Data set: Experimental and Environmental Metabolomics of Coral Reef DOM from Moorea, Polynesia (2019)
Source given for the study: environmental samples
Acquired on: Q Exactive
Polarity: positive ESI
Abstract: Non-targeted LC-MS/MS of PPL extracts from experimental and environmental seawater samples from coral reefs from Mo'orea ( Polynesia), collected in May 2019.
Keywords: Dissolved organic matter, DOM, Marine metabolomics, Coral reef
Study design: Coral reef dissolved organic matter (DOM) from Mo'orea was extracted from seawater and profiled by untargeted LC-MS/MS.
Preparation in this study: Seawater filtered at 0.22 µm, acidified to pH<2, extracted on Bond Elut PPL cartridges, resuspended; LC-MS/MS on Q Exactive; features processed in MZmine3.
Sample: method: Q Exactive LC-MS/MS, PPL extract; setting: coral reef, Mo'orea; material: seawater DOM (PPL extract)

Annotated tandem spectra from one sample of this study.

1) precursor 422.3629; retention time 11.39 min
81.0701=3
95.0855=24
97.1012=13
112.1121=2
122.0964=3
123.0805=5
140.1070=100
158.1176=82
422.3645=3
Ion C26H48NO3+, likely [M+H]+ of C26H47NO3; structure open. (p = 0.81).
Fragment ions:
- 422.3645 C26H48NO3+ (precursor)
- 158.1176 C8H16NO2+
- 140.1070 C8H14NO+
- 123.0805 C8H11O+
- 97.1012 C7H13+
- 95.0855 C7H11+

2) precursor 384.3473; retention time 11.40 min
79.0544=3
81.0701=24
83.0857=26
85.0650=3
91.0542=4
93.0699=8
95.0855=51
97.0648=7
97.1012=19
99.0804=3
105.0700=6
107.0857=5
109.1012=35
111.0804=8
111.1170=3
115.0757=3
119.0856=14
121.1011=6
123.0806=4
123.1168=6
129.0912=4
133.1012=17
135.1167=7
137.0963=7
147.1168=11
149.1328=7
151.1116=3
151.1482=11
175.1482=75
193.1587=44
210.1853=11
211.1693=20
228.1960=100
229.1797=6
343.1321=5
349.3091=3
The ion is C23H46NO3+. (p = 0.98).
Fragment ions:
- 229.1797 C13H25O3+
- 228.1960 C13H26NO2+
- 211.1693 C13H23O2+
- 210.1853 C13H24NO+
- 193.1587 C13H21O+
- 175.1482 C13H19+
- 151.1482 C11H19+
- 149.1328 C11H17+
- 147.1168 C11H15+
- 137.0963 C9H13O+
- 135.1167 C10H15+
- 133.1012 C10H13+
- 123.1168 C9H15+
- 123.0806 C8H11O+
- 121.1011 C9H13+
- 119.0856 C9H11+
- 111.0804 C7H11O+
- 109.1012 C8H13+
- 107.0857 C8H11+
- 105.0700 C8H9+
- 97.1012 C7H13+
- 97.0648 C6H9O+
- 95.0855 C7H11+
- 93.0699 C7H9+
- 83.0857 C6H11+
- 81.0701 C6H9+

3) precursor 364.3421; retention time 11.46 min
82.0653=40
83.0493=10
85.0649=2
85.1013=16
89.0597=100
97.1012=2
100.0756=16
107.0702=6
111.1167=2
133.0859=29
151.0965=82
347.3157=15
The ion is C20H46NO4+. Likely class: Organooxygen compounds. (p = 1.00).
Fragment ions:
- 347.3157 C20H43O4+ (NH3 lost)
- 151.0965 C6H15O4+
- 107.0702 C4H11O3+
- 85.1013 C6H13+
- 83.0493 C5H7O+

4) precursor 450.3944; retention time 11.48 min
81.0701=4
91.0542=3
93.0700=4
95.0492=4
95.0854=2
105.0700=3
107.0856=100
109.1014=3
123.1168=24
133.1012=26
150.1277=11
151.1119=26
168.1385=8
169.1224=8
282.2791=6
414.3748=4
Tentative composition C28H52NO3+. (p = 0.81).
Fragment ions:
- 282.2791 C18H36NO+
- 169.1224 C10H17O2+
- 168.1385 C10H18NO+
- 151.1119 C10H15O+
- 150.1277 C10H16N+
- 133.1012 C10H13+
- 123.1168 C9H15+
- 107.0856 C8H11+
- 95.0492 C6H7O+
- 93.0700 C7H9+
- 81.0701 C6H9+

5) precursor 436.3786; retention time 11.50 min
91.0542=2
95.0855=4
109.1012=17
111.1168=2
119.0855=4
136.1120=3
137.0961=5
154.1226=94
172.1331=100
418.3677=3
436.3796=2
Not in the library, but it fragments like FA 18:1 amide of gamma-aminobutyric acid offset by +68.0626 = +C5H8. Likely C27H49NO3, observed as [M+H]+. The link is tentative.
Fragment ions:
- 436.3796 C27H50NO3+ (precursor)
- 172.1331 C9H18NO2+
- 154.1226 C9H16NO+
- 137.0961 C9H13O+
- 109.1012 C8H13+
- 95.0855 C7H11+

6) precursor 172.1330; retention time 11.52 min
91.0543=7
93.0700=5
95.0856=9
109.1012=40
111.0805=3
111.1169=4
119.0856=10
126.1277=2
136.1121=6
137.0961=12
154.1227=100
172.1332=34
[M+H]+ of gabapentin (C9H17NO2); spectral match. NCC1(CC(=O)O)CCCCC1 Co-elutes with 5, which gives this ion as a fragment: possibly formed in the source.
Fragment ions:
- 172.1332 C9H18NO2+ (precursor)
- 154.1227 C9H16NO+ (H2O lost)
- 137.0961 C9H13O+ (H2O + NH3 lost)
- 136.1121 C9H14N+ (2 H2O lost)
- 126.1277 C8H16N+ (CH2O2 lost)
- 119.0856 C9H11+ (2 H2O + NH3 lost)
- 109.1012 C8H13+ (CH5NO2 lost)
- 95.0856 C7H11+ (C2H7NO2 lost)
- 93.0700 C7H9+ (C2H9NO2 lost)
- 91.0543 C7H7+ (C2H11NO2 lost)

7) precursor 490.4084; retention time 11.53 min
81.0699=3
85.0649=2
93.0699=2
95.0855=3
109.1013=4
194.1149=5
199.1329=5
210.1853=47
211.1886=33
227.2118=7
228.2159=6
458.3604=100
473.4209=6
Unassigned.

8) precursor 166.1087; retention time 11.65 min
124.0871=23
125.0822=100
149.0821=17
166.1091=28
The ion is C7H12N5+. (p = 1.00).
Fragment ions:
- 166.1091 C7H12N5+ (precursor)
- 149.0821 C7H9N4+ (NH3 lost)
- 125.0822 C5H9N4+ (C2H3N lost)
- 124.0871 C6H10N3+ (CH2N2 lost)

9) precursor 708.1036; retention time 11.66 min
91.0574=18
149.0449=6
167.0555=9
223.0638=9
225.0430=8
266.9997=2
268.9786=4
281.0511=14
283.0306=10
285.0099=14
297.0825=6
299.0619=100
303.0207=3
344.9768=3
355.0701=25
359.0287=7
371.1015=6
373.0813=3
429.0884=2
Unknown.

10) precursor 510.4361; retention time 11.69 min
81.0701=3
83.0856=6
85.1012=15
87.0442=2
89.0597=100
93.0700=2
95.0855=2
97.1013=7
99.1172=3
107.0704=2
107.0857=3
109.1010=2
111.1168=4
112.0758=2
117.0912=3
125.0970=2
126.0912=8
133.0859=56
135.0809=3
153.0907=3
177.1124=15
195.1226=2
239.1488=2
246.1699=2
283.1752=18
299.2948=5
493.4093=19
Ion C27H60NO7+, likely [M+NH4]+ of C27H56O7; structure open. Likely class: Organooxygen compounds. (p = 0.97).
Fragment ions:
- 493.4093 C27H57O7+ (NH3 lost)
- 283.1752 C12H27O7+
- 97.1013 C7H13+
- 85.1012 C6H13+
- 83.0856 C6H11+
Possible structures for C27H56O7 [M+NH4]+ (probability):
- CCCCCCCCCCCCCCCOCCOCCOCCOCCOCCOCCO (0.50)
- none of these (0.50)

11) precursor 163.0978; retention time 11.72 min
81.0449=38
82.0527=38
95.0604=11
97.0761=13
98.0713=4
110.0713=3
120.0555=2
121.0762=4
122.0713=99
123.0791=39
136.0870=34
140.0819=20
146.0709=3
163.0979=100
The ion is C8H11N4+. (p = 1.00).
Fragment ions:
- 163.0979 C8H11N4+ (precursor)
- 136.0870 C7H10N3+ (HCN lost)
- 123.0791 C6H9N3+•
- 122.0713 C6H8N3+ (C2H3N lost)
- 97.0761 C5H9N2+ (C3H2N2 lost)
- 95.0604 C5H7N2+ (C3H4N2 lost)
- 81.0449 C4H5N2+ (C4H6N2 lost)

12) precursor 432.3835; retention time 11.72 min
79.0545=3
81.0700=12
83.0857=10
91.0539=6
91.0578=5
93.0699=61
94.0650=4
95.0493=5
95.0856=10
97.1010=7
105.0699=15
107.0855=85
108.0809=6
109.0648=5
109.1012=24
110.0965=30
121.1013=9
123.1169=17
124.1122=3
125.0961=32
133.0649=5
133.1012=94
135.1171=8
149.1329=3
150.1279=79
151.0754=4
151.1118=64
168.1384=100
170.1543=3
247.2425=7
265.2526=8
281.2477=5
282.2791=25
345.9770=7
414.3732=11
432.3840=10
The ion is C28H50NO2+. (p = 1.00).
Fragment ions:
- 432.3840 C28H50NO2+ (precursor)
- 414.3732 C28H48NO+ (H2O lost)
- 282.2791 C18H36NO+
- 281.2477 C18H33O2+
- 265.2526 C18H33O+
- 247.2425 C18H31+
- 168.1384 C10H18NO+
- 151.1118 C10H15O+
- 150.1279 C10H16N+
- 135.1171 C10H15+
- 133.1012 C10H13+
- 133.0649 C9H9O+
- 125.0961 C8H13O+
- 123.1169 C9H15+
- 121.1013 C9H13+
- 110.0965 C7H12N+
- 109.1012 C8H13+
- 109.0648 C7H9O+
- 108.0809 C7H10N+
- 107.0855 C8H11+
- 105.0699 C8H9+
- 97.1010 C7H13+
- 95.0856 C7H11+
- 95.0493 C6H7O+
- 94.0650 C6H8N+
- 93.0699 C7H9+
- 91.0539 C7H7+
- 83.0857 C6H11+
- 81.0700 C6H9+

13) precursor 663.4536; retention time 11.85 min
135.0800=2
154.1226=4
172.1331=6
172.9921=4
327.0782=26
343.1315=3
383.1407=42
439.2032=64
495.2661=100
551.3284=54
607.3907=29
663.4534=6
Tentative: Tris(2,4-di-tert-butylphenyl)phosphate (C42H63O4P, [M+H]+), CC(C)(C)c1ccc(OP(=O)(Oc2ccc(C(C)(C)C)cc2C(C)(C)C)Oc2ccc(C(C)(C)C)cc2C(C)(C)C)c(C(C)(C)C)c1, or a close isomer. (Organic phosphoric acids and derivatives).
Fragment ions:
- 663.4534 C42H64O4P+ (precursor)
- 607.3907 C38H56O4P+ (C4H8 lost)
- 551.3284 C34H48O4P+
- 495.2661 C30H40O4P+
- 439.2032 C26H32O4P+
- 383.1407 C22H24O4P+

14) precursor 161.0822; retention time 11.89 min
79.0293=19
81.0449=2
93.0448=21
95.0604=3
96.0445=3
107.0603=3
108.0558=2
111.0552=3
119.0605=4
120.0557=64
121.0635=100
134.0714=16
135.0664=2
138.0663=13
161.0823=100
The ion is C8H9N4+. (p = 1.00).
Fragment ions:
- 161.0823 C8H9N4+ (precursor)
- 134.0714 C7H8N3+ (HCN lost)
- 121.0635 C6H7N3+•
- 120.0557 C6H6N3+ (C2H3N lost)
- 93.0448 C5H5N2+ (C3H4N2 lost)
- 79.0293 C4H3N2+ (C4H6N2 lost)

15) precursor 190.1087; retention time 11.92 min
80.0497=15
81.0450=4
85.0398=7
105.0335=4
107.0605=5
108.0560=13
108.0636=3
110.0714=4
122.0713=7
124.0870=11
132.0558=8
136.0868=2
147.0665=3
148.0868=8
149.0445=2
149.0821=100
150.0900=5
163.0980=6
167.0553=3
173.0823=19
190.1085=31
The ion is C9H12N5+. (p = 0.99).
Fragment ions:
- 190.1085 C9H12N5+ (precursor)
- 173.0823 C9H9N4+ (NH3 lost)
- 163.0980 C8H11N4+ (HCN lost)
- 149.0821 C7H9N4+ (C2H3N lost)
- 148.0868 C8H10N3+ (CH2N2 lost)
- 132.0558 C7H6N3+ (C2H6N2 lost)
- 124.0870 C6H10N3+ (C3H2N2 lost)
- 122.0713 C6H8N3+ (C3H4N2 lost)
- 110.0714 C5H8N3+ (C4H4N2 lost)
- 108.0560 C5H6N3+ (C4H6N2 lost)
- 107.0605 C6H7N2+ (C3H5N3 lost)
- 81.0450 C4H5N2+
- 80.0497 C5H6N+

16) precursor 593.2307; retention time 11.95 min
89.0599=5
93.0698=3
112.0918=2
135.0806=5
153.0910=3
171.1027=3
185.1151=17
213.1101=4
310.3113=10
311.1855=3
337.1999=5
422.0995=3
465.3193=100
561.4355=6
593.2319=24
No confident match or formula.

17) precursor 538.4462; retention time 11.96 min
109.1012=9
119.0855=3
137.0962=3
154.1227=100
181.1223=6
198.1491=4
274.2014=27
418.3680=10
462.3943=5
The ion is C32H60NO5+. (p = 0.99).
Fragment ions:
- 462.3943 C29H52NO3+ (C3H8O2 lost)
- 418.3680 C27H48NO2+
- 274.2014 C14H28NO4+
- 181.1223 C11H17O2+
- 154.1227 C9H16NO+
- 109.1012 C8H13+

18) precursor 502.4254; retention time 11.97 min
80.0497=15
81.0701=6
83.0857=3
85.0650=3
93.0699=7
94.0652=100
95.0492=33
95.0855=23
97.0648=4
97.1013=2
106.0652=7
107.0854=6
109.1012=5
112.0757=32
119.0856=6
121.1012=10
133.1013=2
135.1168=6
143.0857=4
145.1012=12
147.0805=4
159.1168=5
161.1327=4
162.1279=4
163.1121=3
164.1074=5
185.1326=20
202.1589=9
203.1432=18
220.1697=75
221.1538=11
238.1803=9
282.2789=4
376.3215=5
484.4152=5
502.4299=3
The ion is C32H56NO3+. (p = 0.94).
Fragment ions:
- 502.4299 C32H56NO3+ (precursor)
- 484.4152 C32H54NO2+ (H2O lost)
- 376.3215 C24H42NO2+
- 238.1803 C14H24NO2+
- 221.1538 C14H21O2+
- 220.1697 C14H22NO+
- 203.1432 C14H19O+
- 202.1589 C14H20N+
- 185.1326 C14H17+
- 164.1074 C10H14NO+
- 161.1327 C12H17+
- 159.1168 C12H15+
- 145.1012 C11H13+
- 135.1168 C10H15+
- 121.1012 C9H13+
- 119.0856 C9H11+
- 112.0757 C6H10NO+
- 109.1012 C8H13+
- 107.0854 C8H11+
- 106.0652 C7H8N+
- 97.0648 C6H9O+
- 95.0855 C7H11+
- 95.0492 C6H7O+
- 94.0652 C6H8N+
- 93.0699 C7H9+
- 81.0701 C6H9+
- 80.0497 C5H6N+
